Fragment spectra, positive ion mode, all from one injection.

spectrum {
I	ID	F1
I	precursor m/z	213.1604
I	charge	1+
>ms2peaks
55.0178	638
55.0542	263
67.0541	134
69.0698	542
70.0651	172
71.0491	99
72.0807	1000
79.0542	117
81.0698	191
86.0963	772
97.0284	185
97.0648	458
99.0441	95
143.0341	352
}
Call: C11H21N2O2+; most likely C11H20N2O2 as [M+H]+. No structure assigned. Likely class: Carboxylic acids and derivatives. RT 280 s.
Peaks: 55.0178 = C3H3O+; 55.0542 = C4H7+; 67.0541 = C5H7+; 69.0698 = C5H9+; 70.0651 = C4H8N+; 71.0491 = C4H7O+; 72.0807 = C4H10N+; 79.0542 = C6H7+; 81.0698 = C6H9+; 86.0963 = C5H12N+; 97.0284 = C5H5O2+; 97.0648 = C6H9O+; 99.0441 = C5H7O2+

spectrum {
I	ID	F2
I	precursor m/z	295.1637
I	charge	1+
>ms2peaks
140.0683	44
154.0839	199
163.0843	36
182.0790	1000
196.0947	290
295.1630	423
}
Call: C13H24N2NaO4+; most likely C13H24N2O4 as [M+Na]+. No structure assigned. Likely class: Carboxylic acids and derivatives. RT 280 s.
Peaks: 140.0683 = C5H11NNaO2+; 154.0839 = C6H13NNaO2+; 182.0790 = C7H13NNaO3+; 196.0947 = C8H15NNaO3+; 295.1630 = C13H24N2NaO4+ (precursor)

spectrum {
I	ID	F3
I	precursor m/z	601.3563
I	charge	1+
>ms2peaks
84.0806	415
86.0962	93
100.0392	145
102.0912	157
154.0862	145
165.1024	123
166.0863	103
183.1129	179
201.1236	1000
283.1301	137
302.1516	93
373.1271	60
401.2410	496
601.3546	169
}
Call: [M+H]+ of deferrioxamine E (C27H48N6O9); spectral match. O=C1CCC(=O)N(O)CCCCCNC(=O)CCC(=O)N(O)CCCCCNC(=O)CCC(=O)N(O)CCCCCN1. Compound class: Phenylpropanoids and polyketides > Macrolactams. RT 285 s.
Peaks: 84.0806 = C5H10N+; 86.0962 = C5H12N+; 100.0392 = C4H6NO2+; 102.0912 = C5H12NO+; 154.0862 = C8H12NO2+; 165.1024 = C9H13N2O+; 166.0863 = C9H12NO2+; 183.1129 = C9H15N2O2+; 201.1236 = C9H17N2O3+; 601.3546 = C27H49N6O9+ (precursor)

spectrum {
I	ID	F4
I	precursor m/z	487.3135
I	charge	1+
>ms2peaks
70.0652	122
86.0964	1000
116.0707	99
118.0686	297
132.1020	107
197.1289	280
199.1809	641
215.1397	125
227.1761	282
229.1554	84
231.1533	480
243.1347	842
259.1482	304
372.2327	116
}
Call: C23H43N4O7+; most likely C23H42N4O7 as [M+H]+. No structure assigned. RT 289 s.
Peaks: 70.0652 = C4H8N+; 86.0964 = C5H12N+; 116.0707 = C5H10NO2+; 132.1020 = C6H14NO2+; 197.1289 = C10H17N2O2+; 199.1809 = C11H23N2O+; 215.1397 = C10H19N2O3+; 227.1761 = C12H23N2O2+; 229.1554 = C11H21N2O3+; 243.1347 = C11H19N2O4+; 259.1482 = C20H19+

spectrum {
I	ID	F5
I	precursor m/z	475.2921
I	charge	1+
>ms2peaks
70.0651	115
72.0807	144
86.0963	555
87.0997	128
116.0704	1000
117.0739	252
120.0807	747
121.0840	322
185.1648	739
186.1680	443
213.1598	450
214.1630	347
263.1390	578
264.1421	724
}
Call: C25H39N4O5+; most likely C25H38N4O5 as [M+H]+. No structure assigned. Likely class: Polypeptides. RT 288 s.
Chance of each structure for C25H38N4O5 [M+H]+: CC(C)CC(N)C(=O)NC(C(=O)NC(Cc1ccccc1)C(=O)N1CCCC1C(=O)O)C(C)C (in silico), p=6%; CCC(C)C(N)C(=O)NC(C(=O)NC(Cc1ccccc1)C(=O)N1CCCC1C(=O)O)C(C)C (in silico), p=4%; not listed, p=90%
Peaks: 70.0651 = C4H8N+; 72.0807 = C4H10N+; 86.0963 = C5H12N+; 116.0704 = C5H10NO2+; 120.0807 = C8H10N+; 185.1648 = C10H21N2O+; 213.1598 = C11H21N2O2+; 263.1390 = C14H19N2O3+

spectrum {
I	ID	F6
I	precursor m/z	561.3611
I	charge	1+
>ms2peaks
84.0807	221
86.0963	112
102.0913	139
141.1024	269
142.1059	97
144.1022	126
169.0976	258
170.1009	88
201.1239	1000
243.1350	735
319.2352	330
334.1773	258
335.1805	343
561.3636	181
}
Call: [M+H]+ of C25H48N6O8. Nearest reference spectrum deferoxamine, CC(=O)N(O)CCCCCNC(=O)CCC(=O)N(O)CCCCCNC(=O)CCC(=O)N(O)CCCCCN; the fit is partial, so an isomer is as likely. Class: Organic acids and derivatives > Carboxylic acids and derivatives. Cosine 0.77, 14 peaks. RT 303 s.
Peaks: 84.0807 = C5H10N+; 86.0963 = C5H12N+; 102.0913 = C5H12NO+; 144.1022 = C7H14NO2+; 201.1239 = C9H17N2O3+; 561.3636 = C25H49N6O8+ (precursor)

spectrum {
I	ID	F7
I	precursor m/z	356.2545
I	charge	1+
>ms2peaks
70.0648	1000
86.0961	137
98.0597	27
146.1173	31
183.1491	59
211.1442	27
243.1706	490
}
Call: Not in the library, but it fragments like diprotin A (CCC(C)C(N)C(=O)N1CCCC1C(=O)NC(C(=O)O)C(C)CC) offset by +14.0157 = +CH2. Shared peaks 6, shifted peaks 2. So [M+H]+ of C18H33N3O4. Reads as one more CH2 (methylated form or homolog). RT 325 s.
Peaks: 70.0648 = C4H8N+; 86.0961 = C5H12N+; 98.0597 = C5H8NO+; 146.1173 = C7H16NO2+; 183.1491 = C10H19N2O+; 211.1442 = C11H19N2O2+; 243.1706 = C12H23N2O3+

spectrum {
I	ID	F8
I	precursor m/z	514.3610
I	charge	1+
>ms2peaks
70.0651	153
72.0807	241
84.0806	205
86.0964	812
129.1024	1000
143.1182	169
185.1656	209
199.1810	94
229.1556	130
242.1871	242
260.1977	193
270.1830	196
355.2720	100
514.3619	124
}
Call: C25H48N5O6+; most likely C25H47N5O6 as [M+H]+. No structure assigned. RT 317 s.
Peaks: 70.0651 = C4H8N+; 72.0807 = C4H10N+; 84.0806 = C5H10N+; 86.0964 = C5H12N+; 129.1024 = C6H13N2O+; 143.1182 = C7H15N2O+; 185.1656 = C10H21N2O+; 199.1810 = C11H23N2O+; 229.1556 = C11H21N2O3+; 242.1871 = C12H24N3O2+; 260.1977 = C12H26N3O3+; 514.3619 = C25H48N5O6+ (precursor)

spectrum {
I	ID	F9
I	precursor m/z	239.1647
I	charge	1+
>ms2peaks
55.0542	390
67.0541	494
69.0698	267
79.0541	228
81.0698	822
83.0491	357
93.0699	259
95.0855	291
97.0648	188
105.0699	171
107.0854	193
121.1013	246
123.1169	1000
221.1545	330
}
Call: Composition C14H23O3+; not identified further. RT 295 s.
Peaks: 55.0542 = C4H7+; 67.0541 = C5H7+; 69.0698 = C5H9+; 79.0541 = C6H7+; 81.0698 = C6H9+; 83.0491 = C5H7O+; 93.0699 = C7H9+; 95.0855 = C7H11+; 97.0648 = C6H9O+; 105.0699 = C8H9+; 107.0854 = C8H11+; 121.1013 = C9H13+; 123.1169 = C9H15+; 221.1545 = C14H21O2+

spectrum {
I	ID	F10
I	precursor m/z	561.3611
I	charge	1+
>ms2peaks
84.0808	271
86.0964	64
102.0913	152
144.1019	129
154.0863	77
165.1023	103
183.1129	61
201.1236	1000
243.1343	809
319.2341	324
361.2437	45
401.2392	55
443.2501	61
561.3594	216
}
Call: Neutral formula C25H48N6O8 ([M+H]+); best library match deferoxamine, SMILES CC(=O)N(O)CCCCCNC(=O)CCC(=O)N(O)CCCCCNC(=O)CCC(=O)N(O)CCCCCN. Belongs to Carboxylic acids and derivatives. RT 292 s.
Peaks: 84.0808 = C5H10N+; 86.0964 = C5H12N+ (piece *CCCCCN); 102.0913 = C5H12NO+; 144.1019 = C7H14NO2+ (piece *CCCCCN(O)C(C)=O); 154.0863 = C8H12NO2+; 165.1023 = C9H13N2O+; 183.1129 = C9H15N2O2+; 201.1236 = C9H17N2O3+; 243.1343 = C11H19N2O4+ (piece *C(=O)CCC(=O)NCCCCCN(O)C(C)=O); 319.2341 = C14H31N4O4+ (piece *N(O)CCCCCNC(=O)CCC(=O)N(O)CCCCCN); 361.2437 = C16H33N4O5+; 401.2392 = C18H33N4O6+; 443.2501 = C20H35N4O7+; 561.3594 = C25H49N6O8+ (precursor)

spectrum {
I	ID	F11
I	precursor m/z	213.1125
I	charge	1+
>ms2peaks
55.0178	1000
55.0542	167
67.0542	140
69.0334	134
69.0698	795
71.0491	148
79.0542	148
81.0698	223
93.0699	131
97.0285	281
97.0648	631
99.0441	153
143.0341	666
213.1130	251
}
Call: Composition C11H17O4+; not identified further. RT 310 s.
Peaks: 55.0178 = C3H3O+; 55.0542 = C4H7+; 67.0542 = C5H7+; 69.0334 = C4H5O+; 69.0698 = C5H9+; 71.0491 = C4H7O+; 79.0542 = C6H7+; 81.0698 = C6H9+; 93.0699 = C7H9+; 97.0285 = C5H5O2+; 97.0648 = C6H9O+; 99.0441 = C5H7O2+; 143.0341 = C6H7O4+; 213.1130 = C11H17O4+ (precursor)

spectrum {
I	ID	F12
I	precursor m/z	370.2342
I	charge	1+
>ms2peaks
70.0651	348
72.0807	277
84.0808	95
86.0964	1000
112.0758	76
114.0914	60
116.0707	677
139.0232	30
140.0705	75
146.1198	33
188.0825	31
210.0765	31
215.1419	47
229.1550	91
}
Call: C18H32N3O5+; most likely C18H31N3O5 as [M+H]+. No structure assigned. Likely class: Carboxylic acids and derivatives. RT 300 s.
Peaks: 70.0651 = C4H8N+; 72.0807 = C4H10N+; 84.0808 = C5H10N+; 86.0964 = C5H12N+; 112.0758 = C6H10NO+; 114.0914 = C6H12NO+; 116.0707 = C5H10NO2+; 140.0705 = C7H10NO2+; 229.1550 = C11H21N2O3+

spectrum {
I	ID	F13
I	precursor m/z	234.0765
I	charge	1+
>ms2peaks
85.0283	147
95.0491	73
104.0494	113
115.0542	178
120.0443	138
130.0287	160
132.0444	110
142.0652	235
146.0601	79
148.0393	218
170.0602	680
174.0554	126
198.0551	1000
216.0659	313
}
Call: Composition C12H12NO4+; not identified further. RT 325 s.
Peaks: 85.0283 = C4H5O2+; 95.0491 = C6H7O+; 104.0494 = C7H6N+; 115.0542 = C9H7+; 120.0443 = C7H6NO+; 132.0444 = C8H6NO+; 142.0652 = C10H8N+; 146.0601 = C9H8NO+; 148.0393 = C8H6NO2+; 170.0602 = C11H8NO+; 174.0554 = C10H8NO2+; 198.0551 = C12H8NO2+; 216.0659 = C12H10NO3+

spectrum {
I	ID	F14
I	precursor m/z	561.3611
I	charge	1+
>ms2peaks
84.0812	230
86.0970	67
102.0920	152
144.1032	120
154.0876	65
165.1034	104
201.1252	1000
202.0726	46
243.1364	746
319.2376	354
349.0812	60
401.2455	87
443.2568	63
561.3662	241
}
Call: [M+H]+ of deferoxamine (C25H48N6O8); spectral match. CC(=O)N(O)CCCCCNC(=O)CCC(=O)N(O)CCCCCNC(=O)CCC(=O)N(O)CCCCCN. Class: Carboxylic acids and derivatives. RT 286 s.
Peaks: 84.0812 = C5H10N+; 86.0970 = C5H12N+ (piece *CCCCCN); 102.0920 = C5H12NO+; 201.1252 = C12H15N3+•; 319.2376 = C19H31N2O2+; 561.3662 = C25H49N6O8+ (precursor)

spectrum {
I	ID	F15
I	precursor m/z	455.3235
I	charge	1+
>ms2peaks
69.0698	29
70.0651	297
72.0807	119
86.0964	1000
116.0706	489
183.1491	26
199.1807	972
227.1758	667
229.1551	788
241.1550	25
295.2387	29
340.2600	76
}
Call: C23H43N4O5+; most likely C23H42N4O5 as [M+H]+. No structure assigned. Likely class: Polypeptides. RT 295 s.
Peaks: 70.0651 = C4H8N+; 72.0807 = C4H10N+; 86.0964 = C5H12N+; 116.0706 = C5H10NO2+; 199.1807 = C11H23N2O+; 227.1758 = C12H23N2O2+; 229.1551 = C11H21N2O3+; 340.2600 = C18H34N3O3+

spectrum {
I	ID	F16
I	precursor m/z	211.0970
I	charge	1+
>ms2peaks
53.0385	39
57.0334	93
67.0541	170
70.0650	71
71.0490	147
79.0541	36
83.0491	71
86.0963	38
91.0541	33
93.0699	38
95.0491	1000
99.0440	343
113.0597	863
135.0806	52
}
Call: Composition C11H15O4+; not identified further. RT 311 s.
Peaks: 57.0334 = C3H5O+; 67.0541 = C5H7+; 71.0490 = C4H7O+; 83.0491 = C5H7O+; 95.0491 = C6H7O+; 99.0440 = C5H7O2+; 113.0597 = C6H9O2+; 135.0806 = C9H11O+

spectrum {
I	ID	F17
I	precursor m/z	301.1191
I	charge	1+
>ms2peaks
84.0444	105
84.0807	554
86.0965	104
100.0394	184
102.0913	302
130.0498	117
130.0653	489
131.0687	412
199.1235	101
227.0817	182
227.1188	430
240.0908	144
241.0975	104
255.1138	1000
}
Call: C16H17N2O4+; most likely C16H16N2O4 as [M+H]+. No structure assigned. RT 321 s.
Peaks: 84.0444 = C4H6NO+; 84.0807 = C5H10N+; 100.0394 = C4H6NO2+; 130.0498 = C5H8NO3+; 130.0653 = C9H8N+; 199.1235 = C13H15N2+; 227.0817 = C13H11N2O2+; 227.1188 = C14H15N2O+; 241.0975 = C14H13N2O2+; 255.1138 = C15H15N2O2+

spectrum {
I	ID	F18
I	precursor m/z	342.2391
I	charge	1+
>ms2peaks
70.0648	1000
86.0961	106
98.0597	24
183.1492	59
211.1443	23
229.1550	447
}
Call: Putatively diprotin A (C17H31N3O4, [M+H]+): CCC(C)C(N)C(=O)N1CCCC1C(=O)NC(C(=O)O)C(C)CC Regioisomers cannot be ruled out by MS2. (Carboxylic acids and derivatives). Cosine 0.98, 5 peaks. RT 307 s.
Peaks: 70.0648 = C4H8N+; 86.0961 = C5H12N+; 98.0597 = C5H8NO+; 183.1492 = C10H19N2O+; 211.1443 = C11H19N2O2+; 229.1550 = C11H21N2O3+

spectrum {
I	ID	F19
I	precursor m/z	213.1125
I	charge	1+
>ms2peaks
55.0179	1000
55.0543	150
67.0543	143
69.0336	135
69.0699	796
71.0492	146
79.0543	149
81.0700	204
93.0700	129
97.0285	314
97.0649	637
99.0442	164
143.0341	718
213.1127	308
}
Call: Composition C11H17O4+; not identified further. RT 300 s.
Peaks: 55.0179 = C3H3O+; 55.0543 = C4H7+; 67.0543 = C5H7+; 69.0336 = C4H5O+; 69.0699 = C5H9+; 71.0492 = C4H7O+; 79.0543 = C6H7+; 81.0700 = C6H9+; 93.0700 = C7H9+; 97.0285 = C5H5O2+; 97.0649 = C6H9O+; 99.0442 = C5H7O2+; 143.0341 = C6H7O4+; 213.1127 = C11H17O4+ (precursor)

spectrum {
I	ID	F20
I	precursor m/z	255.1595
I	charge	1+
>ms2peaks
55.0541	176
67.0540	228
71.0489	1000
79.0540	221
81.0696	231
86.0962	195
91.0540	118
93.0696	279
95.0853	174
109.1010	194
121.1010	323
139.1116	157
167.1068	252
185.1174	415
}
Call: Formula only (level 4): ion C14H23O4+; adduct uncertain. RT 310 s.
Peaks: 55.0541 = C4H7+; 67.0540 = C5H7+; 71.0489 = C4H7O+; 79.0540 = C6H7+; 81.0696 = C6H9+; 91.0540 = C7H7+; 93.0696 = C7H9+; 95.0853 = C7H11+; 109.1010 = C8H13+; 121.1010 = C9H13+; 139.1116 = C9H15O+; 167.1068 = C10H15O2+; 185.1174 = C10H17O3+

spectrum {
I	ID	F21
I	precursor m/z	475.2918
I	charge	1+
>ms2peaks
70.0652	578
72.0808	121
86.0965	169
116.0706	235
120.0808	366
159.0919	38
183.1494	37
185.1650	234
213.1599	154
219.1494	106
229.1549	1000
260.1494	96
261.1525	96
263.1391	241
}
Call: C25H39N4O5+; most likely C25H38N4O5 as [M+H]+. No structure assigned. Likely class: Polypeptides. RT 304 s.
Chance of each structure for C25H38N4O5 [M+H]+: CCC(C)C(NC(=O)C1CCCN1C(=O)C(Cc1ccccc1)NC(=O)C(N)C(C)C)C(=O)O (in silico), p=13%; CC(C)CC(NC(=O)C1CCCN1C(=O)C(Cc1ccccc1)NC(=O)C(N)C(C)C)C(=O)O (in silico), p=5%; not listed, p=82%
Peaks: 70.0652 = C4H8N+; 72.0808 = C4H10N+; 86.0965 = C5H12N+; 116.0706 = C5H10NO2+; 120.0808 = C8H10N+; 185.1650 = C10H21N2O+; 213.1599 = C11H21N2O2+; 219.1494 = C13H19N2O+; 229.1549 = C11H21N2O3+; 260.1494 = C12H22NO5+; 263.1391 = C14H19N2O3+

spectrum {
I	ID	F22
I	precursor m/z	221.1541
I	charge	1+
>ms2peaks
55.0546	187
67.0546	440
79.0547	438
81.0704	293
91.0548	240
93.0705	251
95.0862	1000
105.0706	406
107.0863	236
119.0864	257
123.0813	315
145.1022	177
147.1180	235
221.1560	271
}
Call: Composition C14H21O2+; not identified further. RT 295 s.
Peaks: 55.0546 = C4H7+; 67.0546 = C5H7+; 79.0547 = C6H7+; 81.0704 = C6H9+; 91.0548 = C7H7+; 93.0705 = C7H9+; 95.0862 = C7H11+; 105.0706 = C8H9+; 107.0863 = C8H11+; 119.0864 = C9H11+; 123.0813 = C8H11O+; 145.1022 = C11H13+; 221.1560 = C14H21O2+ (precursor)

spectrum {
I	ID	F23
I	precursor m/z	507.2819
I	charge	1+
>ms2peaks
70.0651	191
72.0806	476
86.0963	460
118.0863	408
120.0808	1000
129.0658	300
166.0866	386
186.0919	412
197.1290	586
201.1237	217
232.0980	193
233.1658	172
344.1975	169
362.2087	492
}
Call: C25H39N4O7+; most likely C25H38N4O7 as [M+H]+. No structure assigned. RT 312 s.
Chance of each structure for C25H38N4O7 [M+H]+: CC(C)CC(NC(=O)C(N)CCC(=O)NC(Cc1ccccc1)C(=O)O)C(=O)NC(C(=O)O)C(C)C (in silico), p=8%; CCC(C)C(NC(=O)C(N)CCC(=O)NC(Cc1ccccc1)C(=O)O)C(=O)NC(C(=O)O)C(C)C (in silico), p=5%; not listed, p=87%
Peaks: 70.0651 = C4H8N+; 72.0806 = C4H10N+; 86.0963 = C5H12N+; 118.0863 = C5H12NO2+; 120.0808 = C8H10N+; 129.0658 = C5H9N2O2+; 166.0866 = C9H12NO2+; 186.0919 = C12H12NO+; 197.1290 = C10H17N2O2+; 201.1237 = C9H17N2O3+; 233.1658 = C14H21N2O+; 344.1975 = C19H26N3O3+

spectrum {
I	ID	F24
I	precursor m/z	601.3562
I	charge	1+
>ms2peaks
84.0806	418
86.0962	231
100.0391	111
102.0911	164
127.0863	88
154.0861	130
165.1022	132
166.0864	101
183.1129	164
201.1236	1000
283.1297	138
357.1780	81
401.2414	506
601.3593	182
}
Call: Tentative: deferrioxamine E (C27H48N6O9, [M+H]+), O=C1CCC(=O)N(O)CCCCCNC(=O)CCC(=O)N(O)CCCCCNC(=O)CCC(=O)N(O)CCCCCN1, or a close isomer. Class: Macrolactams. RT 293 s.
Peaks: 84.0806 = C5H10N+; 100.0391 = C4H6NO2+; 102.0911 = C5H12NO+; 154.0861 = C8H12NO2+; 165.1022 = C9H13N2O+; 166.0864 = C9H12NO2+; 183.1129 = C9H15N2O2+; 201.1236 = C9H17N2O3+; 601.3593 = C27H49N6O9+ (precursor)

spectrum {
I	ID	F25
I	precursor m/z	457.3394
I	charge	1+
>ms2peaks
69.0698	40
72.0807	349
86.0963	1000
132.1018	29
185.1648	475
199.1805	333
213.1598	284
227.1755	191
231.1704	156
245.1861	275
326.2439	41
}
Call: C23H45N4O5+; most likely C23H44N4O5 as [M+H]+. No structure assigned. RT 313 s.
Peaks: 72.0807 = C4H10N+; 86.0963 = C5H12N+; 185.1648 = C10H21N2O+; 199.1805 = C11H23N2O+; 213.1598 = C11H21N2O2+; 227.1755 = C12H23N2O2+; 231.1704 = C11H23N2O3+; 245.1861 = C12H25N2O3+; 326.2439 = C17H32N3O3+

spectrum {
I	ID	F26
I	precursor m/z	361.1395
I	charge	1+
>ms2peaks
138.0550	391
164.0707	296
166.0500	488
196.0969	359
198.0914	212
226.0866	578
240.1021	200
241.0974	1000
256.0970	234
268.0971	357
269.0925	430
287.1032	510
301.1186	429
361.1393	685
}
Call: C18H21N2O6+; most likely C18H20N2O6 as [M+H]+. No structure assigned. RT 288 s.
Peaks: 138.0550 = C7H8NO2+; 164.0707 = C9H10NO2+; 166.0500 = C8H8NO3+; 196.0969 = C10H14NO3+; 198.0914 = C13H12NO+; 226.0866 = C14H12NO2+; 240.1021 = C15H14NO2+; 241.0974 = C14H13N2O2+; 256.0970 = C15H14NO3+; 268.0971 = C16H14NO3+; 269.0925 = C15H13N2O3+; 287.1032 = C15H15N2O4+; 301.1186 = C16H17N2O4+; 361.1393 = C18H21N2O6+ (precursor)

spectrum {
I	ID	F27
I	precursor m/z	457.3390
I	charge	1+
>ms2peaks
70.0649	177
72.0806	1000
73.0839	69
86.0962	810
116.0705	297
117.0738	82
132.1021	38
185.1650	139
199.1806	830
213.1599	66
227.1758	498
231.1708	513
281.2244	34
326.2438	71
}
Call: C23H45N4O5+; most likely C23H44N4O5 as [M+H]+. No structure assigned. RT 322 s.
Peaks: 70.0649 = C4H8N+; 72.0806 = C4H10N+; 86.0962 = C5H12N+; 116.0705 = C5H10NO2+; 185.1650 = C10H21N2O+; 199.1806 = C11H23N2O+; 213.1599 = C11H21N2O2+; 227.1758 = C12H23N2O2+; 231.1708 = C11H23N2O3+; 326.2438 = C17H32N3O3+

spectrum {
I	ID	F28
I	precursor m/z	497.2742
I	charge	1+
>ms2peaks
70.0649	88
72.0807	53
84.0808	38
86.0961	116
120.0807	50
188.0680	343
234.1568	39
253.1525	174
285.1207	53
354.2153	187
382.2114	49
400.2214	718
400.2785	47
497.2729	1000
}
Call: C25H38N4NaO5+; most likely C25H38N4O5 as [M+Na]+. No structure assigned. Likely class: Polypeptides. RT 289 s.
Peaks: 70.0649 = C4H8N+; 72.0807 = C4H10N+; 84.0808 = C5H10N+; 86.0961 = C5H12N+; 120.0807 = C8H10N+; 188.0680 = C9H11NNaO2+; 234.1568 = C11H21N3NaO+; 253.1525 = C11H22N2NaO3+; 354.2153 = C19H29N3NaO2+; 400.2214 = C20H31N3NaO4+; 497.2729 = C25H38N4NaO5+ (precursor)

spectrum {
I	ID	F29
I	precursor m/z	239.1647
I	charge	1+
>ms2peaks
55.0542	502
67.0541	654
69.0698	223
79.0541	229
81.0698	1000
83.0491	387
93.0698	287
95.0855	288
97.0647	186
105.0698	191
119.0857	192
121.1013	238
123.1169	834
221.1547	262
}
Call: Composition C14H23O3+; not identified further. RT 288 s.
Peaks: 55.0542 = C4H7+; 67.0541 = C5H7+; 69.0698 = C5H9+; 79.0541 = C6H7+; 81.0698 = C6H9+; 83.0491 = C5H7O+; 93.0698 = C7H9+; 95.0855 = C7H11+; 97.0647 = C6H9O+; 105.0698 = C8H9+; 119.0857 = C9H11+; 121.1013 = C9H13+; 123.1169 = C9H15+; 221.1547 = C14H21O2+

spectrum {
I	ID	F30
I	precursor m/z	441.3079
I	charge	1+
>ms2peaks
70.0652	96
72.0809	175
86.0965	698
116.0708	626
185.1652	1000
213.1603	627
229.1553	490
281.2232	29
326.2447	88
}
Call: C22H41N4O5+; most likely C22H40N4O5 as [M+H]+. No structure assigned. RT 280 s.
Peaks: 70.0652 = C4H8N+; 72.0809 = C4H10N+; 86.0965 = C5H12N+; 116.0708 = C5H10NO2+; 185.1652 = C10H21N2O+; 213.1603 = C11H21N2O2+; 229.1553 = C11H21N2O3+; 326.2447 = C17H32N3O3+

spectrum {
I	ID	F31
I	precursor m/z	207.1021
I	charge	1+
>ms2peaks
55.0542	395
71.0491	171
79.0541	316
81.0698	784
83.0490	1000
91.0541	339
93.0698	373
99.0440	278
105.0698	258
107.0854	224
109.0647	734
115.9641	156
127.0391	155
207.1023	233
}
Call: Level 3: related to the [M+H]+ ion of Jasmonic acid, CCC=CCC1C(=O)CCC1CC(=O)O, with -H4 (-4.0313 Da). (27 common, 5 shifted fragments) That gives C12H14O3 ([M+H]+). Treat the relationship as a lead only. RT 311 s.
Peaks: 55.0542 = C4H7+; 71.0491 = C4H7O+; 79.0541 = C6H7+; 81.0698 = C6H9+; 83.0490 = C5H7O+; 91.0541 = C7H7+; 93.0698 = C7H9+; 99.0440 = C5H7O2+; 105.0698 = C8H9+; 107.0854 = C8H11+; 109.0647 = C7H9O+; 207.1023 = C12H15O3+ (precursor)

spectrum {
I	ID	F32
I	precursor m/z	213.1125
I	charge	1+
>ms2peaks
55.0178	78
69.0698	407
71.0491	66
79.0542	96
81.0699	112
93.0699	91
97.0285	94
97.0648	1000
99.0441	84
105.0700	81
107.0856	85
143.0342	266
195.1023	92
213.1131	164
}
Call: Composition C11H17O4+; not identified further. RT 287 s.
Peaks: 55.0178 = C3H3O+; 69.0698 = C5H9+; 71.0491 = C4H7O+; 79.0542 = C6H7+; 81.0699 = C6H9+; 93.0699 = C7H9+; 97.0285 = C5H5O2+; 97.0648 = C6H9O+; 99.0441 = C5H7O2+; 105.0700 = C8H9+; 107.0856 = C8H11+; 143.0342 = C6H7O4+; 195.1023 = C11H15O3+; 213.1131 = C11H17O4+ (precursor)

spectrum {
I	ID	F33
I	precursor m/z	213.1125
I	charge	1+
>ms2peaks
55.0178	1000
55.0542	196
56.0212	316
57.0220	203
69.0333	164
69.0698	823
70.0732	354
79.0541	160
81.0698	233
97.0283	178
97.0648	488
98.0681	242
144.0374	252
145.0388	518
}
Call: C11H17O4+; most likely C11H16O4 as [M+H]+. No structure assigned. RT 300 s.
Peaks: 55.0178 = C3H3O+; 55.0542 = C4H7+; 69.0333 = C4H5O+; 69.0698 = C5H9+; 79.0541 = C6H7+; 81.0698 = C6H9+; 97.0283 = C5H5O2+; 97.0648 = C6H9O+

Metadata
Species: Streptomyces coelicolor
Instrument: Orbitrap ID-X
Preparation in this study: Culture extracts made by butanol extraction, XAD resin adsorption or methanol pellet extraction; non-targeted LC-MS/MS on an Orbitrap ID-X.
Run details: method: Orbitrap ID-X LC-MS/MS; extract: butanol
Data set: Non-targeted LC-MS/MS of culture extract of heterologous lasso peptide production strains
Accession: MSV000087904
